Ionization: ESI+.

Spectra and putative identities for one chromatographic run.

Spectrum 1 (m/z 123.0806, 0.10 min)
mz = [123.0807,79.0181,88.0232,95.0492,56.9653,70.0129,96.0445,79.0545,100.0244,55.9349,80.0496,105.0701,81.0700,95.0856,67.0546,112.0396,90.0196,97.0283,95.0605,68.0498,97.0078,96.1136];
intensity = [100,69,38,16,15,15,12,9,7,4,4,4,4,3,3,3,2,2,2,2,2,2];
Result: Likely formula C8H10O ([M+H]+, ion C8H11O+). (p = 0.95).
Peak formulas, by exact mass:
67.0546 C5H7+
79.0181 C5H3O+
79.0545 C6H7+
81.0700 C6H9+
95.0492 C6H7O+
95.0856 C7H11+
105.0701 C8H9+
123.0807 C8H11O+ precursor

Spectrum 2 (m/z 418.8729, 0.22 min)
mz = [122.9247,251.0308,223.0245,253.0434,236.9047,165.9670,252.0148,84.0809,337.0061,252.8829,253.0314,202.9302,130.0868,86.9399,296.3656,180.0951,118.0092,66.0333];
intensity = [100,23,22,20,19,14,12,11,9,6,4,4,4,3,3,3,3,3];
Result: Unknown.

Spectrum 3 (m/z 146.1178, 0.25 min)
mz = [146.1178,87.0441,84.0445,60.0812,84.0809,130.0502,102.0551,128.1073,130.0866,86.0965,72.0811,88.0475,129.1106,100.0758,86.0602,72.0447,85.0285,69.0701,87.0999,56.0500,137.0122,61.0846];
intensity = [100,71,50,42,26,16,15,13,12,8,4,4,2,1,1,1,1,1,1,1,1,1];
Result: The ion is C7H16NO2+. (p = 1.00).
Peak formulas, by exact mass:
60.0812 C3H10N+
72.0811 C4H10N+
84.0445 C4H6NO+
84.0809 C5H10N+
86.0965 C5H12N+
87.0441 C4H7O2+
102.0551 C4H8NO2+
128.1073 C7H14NO+
130.0866 C6H12NO2+
146.1178 C7H16NO2+ precursor

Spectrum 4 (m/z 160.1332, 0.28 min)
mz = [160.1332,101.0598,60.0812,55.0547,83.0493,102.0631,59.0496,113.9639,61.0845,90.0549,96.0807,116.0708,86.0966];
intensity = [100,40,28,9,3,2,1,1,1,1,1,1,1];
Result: The ion is C8H18NO2+. (p = 1.00).
Peak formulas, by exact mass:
55.0547 C4H7+
60.0812 C3H10N+
83.0493 C5H7O+
101.0598 C5H9O2+
160.1332 C8H18NO2+ precursor

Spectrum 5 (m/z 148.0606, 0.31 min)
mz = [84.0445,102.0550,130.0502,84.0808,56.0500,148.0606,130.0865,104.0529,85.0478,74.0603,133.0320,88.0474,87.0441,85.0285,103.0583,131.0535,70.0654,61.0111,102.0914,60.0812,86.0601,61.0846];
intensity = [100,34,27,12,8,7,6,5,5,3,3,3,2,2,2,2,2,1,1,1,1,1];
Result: Neutral formula C5H9NO4 ([M+H]+); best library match glutamic acid, SMILES NC(CCC(=O)O)C(=O)O. Compound class: Organic acids and derivatives > Carboxylic acids and derivatives.
Peak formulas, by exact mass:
56.0500 C3H6N+
84.0445 C4H6NO+
85.0285 C4H5O2+
102.0550 C4H8NO2+
130.0502 C5H8NO3+
148.0606 C5H10NO4+ precursor
